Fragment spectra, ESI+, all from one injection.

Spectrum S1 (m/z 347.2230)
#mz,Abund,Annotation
88.934,5,
93.070,6,C7H9+
114.938,4,
121.101,10,C9H13+
135.081,7,C9H11O+
147.117,6,C11H15+
149.133,19,C11H17+
171.118,5,
199.110,5,
225.164,8,C17H21+
243.175,9,C17H23O+
251.181,11,C19H23+ (C2H8O4 lost)
269.191,8,C19H25O+ (C2H6O3 lost)
293.191,6,C21H25O+ (3 H2O lost)
299.202,12,C20H27O2+ (CH4O2 lost)
311.202,17,C21H27O2+ (2 H2O lost)
329.210,33,C21H29O3+ (H2O lost)
347.222,100,C21H31O4+ (precursor)
Assignment: Composition C21H31O4+; not identified further. (p = 1.00). Retention 2.3 min.
Structure candidates, most likely first: Tetrahydrocortisone, CC12CCC(O)CC1CCC1C2C(=O)CC2(C)C1CCC2(O)C(=O)CO as [M+H-H2O]+: 0.30; CC12CCCC=C1CCC1C2C(=O)CC2(C)C1CCC2(O)C(=O)CO as [M+H]+: 0.25; 2beta,21-Dihydroxypregn-4-ene-3,20-dione, CC12CC(O)C(=O)C=C1CCC1C2CCC2(C)C(C(=O)CO)CCC12 as [M+H]+: 0.06; CC12CCCC1C1CCC3=CC(=O)C(C(=O)CO)CC3(CO)C1CC2 as [M+H]+: 0.05; other: 0.34

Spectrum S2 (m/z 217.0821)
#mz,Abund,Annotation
56.050,13,C3H6N+
58.066,10,C3H8N+
102.055,100,C4H8NO2+
130.050,7,C5H8NO3+ (C3H5NO2 lost)
143.082,28,C6H11N2O2+ (C2H2O3 lost)
145.097,5,C6H13N2O2+ (C2O3 lost)
171.077,9,C7H11N2O3+ (CH2O2 lost)
189.087,80,C7H13N2O4+ (CO lost)
217.082,13,C8H13N2O5+ (precursor)
Assignment: Ion C8H13N2O5+, likely [M+H]+ of C8H12N2O5; structure open. Class: Carboxylic acids and derivatives. (p = 0.80). Retention 0.4 min.
Structure candidates, most likely first: 2-[4-(carboxymethyl)-3-oxopiperazin-1-yl]acetic acid, O=C(O)CN1CCN(CC(=O)O)C(=O)C1 as [M+H]+: 0.29; Ethylenediaminetriacetic acid, O=C(O)CNCCN(CC(=O)O)CC(=O)O as [M+H-H2O]+: 0.18; other: 0.53

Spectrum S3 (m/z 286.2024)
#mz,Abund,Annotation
60.081,11,C3H10N+
85.029,100,C4H5O2+
97.101,7,C7H13+
227.129,13,C12H19O4+ (C3H9N lost)
286.202,36,C15H28NO4+ (precursor)
Assignment: Composition C15H28NO4+; not identified further. Class: Fatty Acyls. (p = 1.00). Retention 2.1 min.

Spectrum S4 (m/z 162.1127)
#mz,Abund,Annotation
60.081,21,C3H10N+
85.029,6,C4H5O2+ (C3H11NO lost)
102.091,8,C5H12NO+ (C2H4O2 lost)
103.039,30,C4H7O3+ (C3H9N lost)
162.113,100,C7H16NO3+ (precursor)
Assignment: Composition C7H16NO3+; not identified further. (p = 1.00). Retention 0.3 min.

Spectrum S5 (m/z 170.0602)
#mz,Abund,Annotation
68.979,2,
115.055,11,C9H7+ (C2HNO lost)
124.088,2,
142.065,15,C10H8N+ (CO lost)
160.076,3,
170.060,100,C11H8NO+ (precursor)
Assignment: Composition C11H8NO+; not identified further. (p = 1.00). Retention 0.7 min.
Structure candidates for C11H9NO2 [M+H-H2O]+, most likely first: Indoleacrylic acid, O=C(O)C=Cc1c[nH]c2ccccc12: 0.30; other: 0.70

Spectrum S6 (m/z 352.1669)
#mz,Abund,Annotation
97.119,7,
120.081,100,C8H10N+
146.061,7,C9H8NO+
188.071,53,C11H10NO2+
188.087,10,
205.098,30,C11H13N2O2+
352.168,11,C20H22N3O3+ (precursor)
Assignment: H-phe-trp-oh, NC(Cc1ccccc1)C(=O)NC(Cc1c[nH]c2ccccc12)C(=O)O or a close isomer (C20H21N3O3, [M+H]+). Class: Carboxylic acids and derivatives. (p = 0.99). Retention 2.0 min.
Structure candidates for C20H21N3O3 [M+H]+, most likely first: H-phe-trp-oh, NC(Cc1ccccc1)C(=O)NC(Cc1c[nH]c2ccccc12)C(=O)O: 0.99; other: 0.01

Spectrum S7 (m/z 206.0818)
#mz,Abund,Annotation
82.018,7,
118.065,75,C8H8N+ from *c1c[nH]c2ccccc12
130.065,46,C9H8N+ indolylmethyl (quinolinium)
132.081,16,C9H10N+ from *Cc1c[nH]c2ccccc12
144.081,9,C10H10N+ (CH2O3 lost)
146.061,42,C9H8NO+ (C2H4O2 lost)
150.181,6,
160.076,72,C10H10NO+ (CH2O2 lost)
170.060,37,C11H8NO+ (2 H2O lost)
188.071,100,C11H10NO2+ (H2O lost)
206.082,65,C11H12NO3+ (precursor)
Assignment: [M+H]+ of Indolelactic acid (C11H11NO3); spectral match. O=C(O)C(O)Cc1c[nH]c2ccccc12. Compound class: Indoles and derivatives. Retention 2.0 min.

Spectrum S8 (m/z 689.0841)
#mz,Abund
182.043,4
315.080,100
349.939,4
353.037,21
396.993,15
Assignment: Unknown. Retention 0.3 min.

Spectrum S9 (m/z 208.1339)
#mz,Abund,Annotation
84.960,20,
106.065,21,C7H8N+
115.999,7,
120.081,7,C8H10N+ (C4H8O2 lost)
149.060,20,C9H9O2+ (C3H9N lost)
162.128,100,C11H16N+ (CH2O2 lost)
180.139,23,C11H18NO+ (CO lost)
190.123,30,C12H16NO+ (H2O lost)
208.134,92,C12H18NO2+ (precursor)
Assignment: Composition C12H18NO2+; not identified further. Class: Pyridines and derivatives. (p = 1.00). Retention 1.9 min.

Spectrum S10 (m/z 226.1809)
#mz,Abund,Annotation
55.055,12,C4H7+
57.070,8,C4H9+
67.055,9,C5H7+
69.070,19,C5H9+
71.086,6,C5H11+
72.081,6,C4H10N+
81.070,35,C6H9+
83.086,24,C6H11+
84.960,6,
93.070,11,C7H9+
95.086,28,C7H11+
97.101,25,C7H13+
107.086,15,C8H11+
111.080,7,C7H11O+
114.091,7,C6H12NO+
121.102,18,C9H13+
131.086,7,
135.117,9,C10H15+ (C3H9NO2 lost)
162.008,10,
163.149,38,C12H19+ (CH5NO2 lost)
173.134,8,
180.175,73,C12H22N+ (CH2O2 lost)
195.188,6,
226.180,100,C13H24NO2+ (precursor)
Assignment: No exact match. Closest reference: FA 13:1;O2 ([M+H-H2O]+ 227.1642), shifted by -0.9840 (+HN -O). Ion formula C13H24NO2+. Probably O replaced by NH (such as acid to amide); the site is not known. The formula is firmer than the structure. Retention 2.9 min.

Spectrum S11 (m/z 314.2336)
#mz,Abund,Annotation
60.081,11,C3H10N+
85.029,100,C4H5O2+
100.962,6,
209.969,5,
255.160,10,C14H23O4+ (C3H9N lost)
271.992,6,
314.233,43,C17H32NO4+ (precursor)
Assignment: Level 3: CAR 10:1 | C17H31NO4 | [M+H]+. Retention 2.9 min.

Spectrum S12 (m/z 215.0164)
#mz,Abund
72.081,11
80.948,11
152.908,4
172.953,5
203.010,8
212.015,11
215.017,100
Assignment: Unassigned. Retention 0.4 min.

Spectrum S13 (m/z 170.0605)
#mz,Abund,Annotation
62.022,2,
80.013,2,C4H2NO+ (C7H6 lost)
84.866,2,
99.914,2,
99.921,2,
110.967,2,
115.054,11,C9H7+ (C2HNO lost)
126.005,2,
140.089,2,
142.066,12,C10H8N+ (CO lost)
170.060,100,C11H8NO+ (precursor)
Assignment: Composition C11H8NO+; not identified further. (p = 1.00). Retention 2.1 min.
Structure candidates for C11H9NO2 [M+H-H2O]+, most likely first: Indoleacrylic acid, O=C(O)C=Cc1c[nH]c2ccccc12: 0.30; 3-amino-2-naphthoic acid, Nc1cc2ccccc2cc1C(=O)O: 0.04; other: 0.66

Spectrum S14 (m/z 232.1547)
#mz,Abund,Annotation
60.081,11,C3H10N+
85.029,100,C4H5O2+
173.081,16,C8H13O4+ (C3H9N lost)
232.155,39,C11H22NO4+ (precursor)
Assignment: Composition C11H22NO4+; not identified further. Class: Fatty Acyls. (p = 1.00). Retention 0.5 min.

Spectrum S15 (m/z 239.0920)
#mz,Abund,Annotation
84.960,5,
165.055,7,C9H9O3+ (C3H6O2 lost)
179.071,90,C10H11O3+ (C2H4O2 lost)
193.086,100,C11H13O3+ (CH2O2 lost)
221.082,15,C12H13O4+ (H2O lost)
239.091,47,C12H15O5+ (precursor)
Assignment: Ion C12H15O5+, likely [M+H]+ of C12H14O5; structure open. (p = 0.97). Retention 2.0 min.
Structure candidates for C12H14O5 [M+H]+, most likely first: 3-carboxy-4-methyl-5-propylene-2-furanpropanoic acid, CC=Cc1oc(CCC(=O)O)c(C(=O)O)c1C: 0.35; 3,4-dimethyl-5-carboxyethyl-2-furanacrylic acid, Cc1c(C=CC(=O)O)oc(CCC(=O)O)c1C: 0.14; CC1=CC(=O)C(CC(=O)O)(CC(=O)O)C(C)=C1: 0.04; CC1=CC=C(C)C(CC(=O)O)(CC(=O)O)C1=O: 0.03; other: 0.44

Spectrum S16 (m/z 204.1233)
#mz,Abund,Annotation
60.081,17,C3H10N+
85.029,100,C4H5O2+
145.050,17,C6H9O4+ (C3H9N lost)
204.123,43,C9H18NO4+ (precursor)
Assignment: Composition C9H18NO4+; not identified further. Class: Carboxylic acids and derivatives. (p = 1.00). Retention 0.4 min.

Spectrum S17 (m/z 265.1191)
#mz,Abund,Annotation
83.061,10,C4H7N2+
84.045,24,C4H6NO+
91.054,20,C7H7+ benzyl/tropylium
129.066,16,C5H9N2O2+
130.050,100,C5H8NO3+ from *C(CCC(=N)O)C(=O)O
136.076,17,C8H10NO+ from *N=C(O)Cc1ccccc1
147.076,17,C5H11N2O3+
255.839,6,
Assignment: Level 2: Phenylacetylglutamine | C13H16N2O4 | [M+H]+ | C(CC(N=C(O)Cc1ccccc1)C(=O)O)C(=N)O. Class: Organic acids and derivatives > Carboxylic acids and derivatives. Retention 1.6 min.

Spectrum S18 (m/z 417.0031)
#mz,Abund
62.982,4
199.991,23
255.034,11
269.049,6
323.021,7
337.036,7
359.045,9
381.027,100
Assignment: Not annotated. Retention 0.3 min.

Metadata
Organism or sample type: Homo sapiens
Instrument: Q Exactive
Study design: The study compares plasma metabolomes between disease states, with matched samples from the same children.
Sample metadata: extract: methanol-water 4:1; method: C18 reverse phase, positive mode, Q Exactive; clinical group: convalescent (healthy); material: blood plasma
Title: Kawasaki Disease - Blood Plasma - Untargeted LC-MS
